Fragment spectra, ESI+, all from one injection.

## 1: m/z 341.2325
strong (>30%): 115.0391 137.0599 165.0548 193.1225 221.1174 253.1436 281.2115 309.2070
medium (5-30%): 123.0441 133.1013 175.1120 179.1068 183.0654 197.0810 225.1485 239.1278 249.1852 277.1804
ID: C19H33O5+; most likely C19H32O5 as [M+H]+. No structure assigned. RT = 10.5 min.
Assigned peaks: 309.2070: C18H29O4+ (loss of CH4O) | 281.2115: C17H29O3+ (loss of C2H4O2) | 277.1804: C17H25O3+ (loss of C2H8O2) | 253.1436: C14H21O4+ (loss of C5H12O) | 249.1852: C16H25O2+ (loss of C3H8O3) | 239.1278: C13H19O4+ | 225.1485: C13H21O3+ | 197.0810: C10H13O4+ | 193.1225: C12H17O2+ | 183.0654: C9H11O4+ | 179.1068: C11H15O2+ | 175.1120: C12H15O+ | 165.0548: C9H9O3+ | 137.0599: C8H9O2+ | 133.1013: C10H13+ | 123.0441: C7H7O2+ | 115.0391: C5H7O3+

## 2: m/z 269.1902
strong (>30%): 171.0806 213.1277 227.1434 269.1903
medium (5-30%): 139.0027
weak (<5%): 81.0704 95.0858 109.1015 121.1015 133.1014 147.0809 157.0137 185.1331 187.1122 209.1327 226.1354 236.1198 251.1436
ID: Ion formula C19H25O+; adduct and structure open. RT = 10.7 min.
Assigned peaks: 269.1903: C19H25O+ (precursor) | 227.1434: C16H19O+ (loss of C3H6) | 213.1277: C15H17O+ (loss of C4H8) | 171.0806: C12H11O+ (loss of C7H14) | 95.0858: C7H11+
Candidates for C19H24O [M+H]+, with the chance of each: 0.10 CC1CCCC2(C)C1=CC(=O)c1cc(C(C)C)ccc12 | 0.90 other

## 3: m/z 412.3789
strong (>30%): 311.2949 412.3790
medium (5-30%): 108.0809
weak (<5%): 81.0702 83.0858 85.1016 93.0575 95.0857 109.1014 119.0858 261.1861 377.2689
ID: Ion formula C25H50NO3+; adduct and structure open. RT = 10.7 min.
Assigned peaks: 412.3790: C25H50NO3+ (precursor) | 311.2949: C20H39O2+ | 108.0809: C7H10N+
Candidates for C25H50NO3 [M]+, with the chance of each: 0.24 2-(4-methylmorpholin-4-ium-4-yl)ethyl octadecanoate, CCCCCCCCCCCCCCCCCC(=O)OCC[N+]1(C)CCOCC1 | 0.76 other

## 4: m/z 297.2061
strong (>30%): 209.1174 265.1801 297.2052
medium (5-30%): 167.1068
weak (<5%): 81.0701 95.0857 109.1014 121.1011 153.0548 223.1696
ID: C17H29O4+; most likely C17H28O4 as [M+H]+. No structure assigned. RT = 10.4 min.
Assigned peaks: 297.2052: C17H29O4+ (precursor) | 265.1801: C16H25O3+ (loss of CH4O) | 223.1696: C14H23O2+ (loss of C3H6O2) | 209.1174: C12H17O3+ (loss of C5H12O) | 167.1068: C10H15O2+

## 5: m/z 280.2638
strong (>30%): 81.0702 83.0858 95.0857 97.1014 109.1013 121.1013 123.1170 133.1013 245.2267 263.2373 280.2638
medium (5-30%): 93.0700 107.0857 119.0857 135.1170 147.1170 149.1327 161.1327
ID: Ion formula C18H34NO+; adduct and structure open. Class: Fatty Acyls. RT = 10.7 min.
Assigned peaks: 280.2638: C18H34NO+ (precursor) | 263.2373: C18H31O+ (loss of NH3) | 245.2267: C18H29+ (loss of H2O + NH3) | 149.1327: C11H17+ | 147.1170: C11H15+ | 135.1170: C10H15+ | 133.1013: C10H13+ | 123.1170: C9H15+ | 121.1013: C9H13+ | 119.0857: C9H11+ | 109.1013: C8H13+ | 107.0857: C8H11+ | 97.1014: C7H13+ | 95.0857: C7H11+ | 93.0700: C7H9+ | 83.0858: C6H11+ | 81.0702: C6H9+

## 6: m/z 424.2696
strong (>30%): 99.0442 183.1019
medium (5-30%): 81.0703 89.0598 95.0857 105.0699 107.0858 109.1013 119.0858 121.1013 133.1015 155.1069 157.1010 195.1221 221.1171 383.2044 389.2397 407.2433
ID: Ion formula C23H38NO6+; adduct and structure open. RT = 10.4 min.
Assigned peaks: 407.2433: C23H35O6+ (loss of NH3) | 221.1171: C13H17O3+ | 195.1221: C8H19O5+ | 183.1019: C10H15O3+ | 157.1010: C12H13+ | 155.1069: C9H15O2+ | 133.1015: C10H13+ | 121.1013: C9H13+ | 119.0858: C9H11+ | 109.1013: C8H13+ | 107.0858: C8H11+ | 105.0699: C8H9+ | 99.0442: C5H7O2+ | 95.0857: C7H11+ | 81.0703: C6H9+

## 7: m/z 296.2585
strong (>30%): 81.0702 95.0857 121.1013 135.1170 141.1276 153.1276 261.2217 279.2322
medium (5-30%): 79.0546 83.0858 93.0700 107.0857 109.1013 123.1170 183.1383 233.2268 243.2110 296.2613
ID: Ion formula C18H34NO2+; adduct and structure open. RT = 10.4 min.
Assigned peaks: 296.2613: C18H34NO2+ (precursor) | 279.2322: C18H31O2+ (loss of NH3) | 261.2217: C18H29O+ (loss of H2O + NH3) | 243.2110: C18H27+ (loss of 2 H2O + NH3) | 233.2268: C17H29+ (loss of CH5NO2) | 183.1383: C11H19O2+ | 153.1276: C10H17O+ | 141.1276: C9H17O+ | 135.1170: C10H15+ | 123.1170: C9H15+ | 121.1013: C9H13+ | 109.1013: C8H13+ | 107.0857: C8H11+ | 95.0857: C7H11+ | 93.0700: C7H9+ | 83.0858: C6H11+ | 81.0702: C6H9+ | 79.0546: C6H7+

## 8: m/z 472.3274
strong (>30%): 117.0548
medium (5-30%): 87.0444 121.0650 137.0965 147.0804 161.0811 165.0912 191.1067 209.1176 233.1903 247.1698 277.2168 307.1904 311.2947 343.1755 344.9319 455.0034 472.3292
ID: C25H46NO7+; most likely C25H42O7 as [M+NH4]+. No structure assigned. Class: Benzene and substituted derivatives. RT = 10.7 min.
Assigned peaks: 472.3292: C25H46NO7+ (precursor) | 343.1755: C17H27O7+ | 311.2947: C20H39O2+ | 277.2168: C18H29O2+ | 247.1698: C16H23O2+ | 233.1903: C16H25O+ | 209.1176: C12H17O3+ | 191.1067: C12H15O2+ | 165.0912: C10H13O2+ | 161.0811: C7H13O4+ | 147.0804: C10H11O+ | 137.0965: C9H13O+ | 121.0650: C8H9O+ | 117.0548: C5H9O3+ | 87.0444: C4H7O2+
Candidates for C25H42O7 [M+NH4]+, with the chance of each: 0.21 COC(=O)COCCOCCOCCOCCOc1ccc(C(C)(C)CC(C)(C)C)cc1 (in silico) | 0.04 CCCCCCCCc1ccc(OCCOCCOCCOCCOCC(=O)OC)cc1 | 0.75 other

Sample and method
Source given for the study: Ocean Environmental Samples
Mass spectrometer: Q Exactive
Sample metadata: method: Q Exactive LC-MS
Title: 220420 PlumesBlooms EnvMetabOrbi
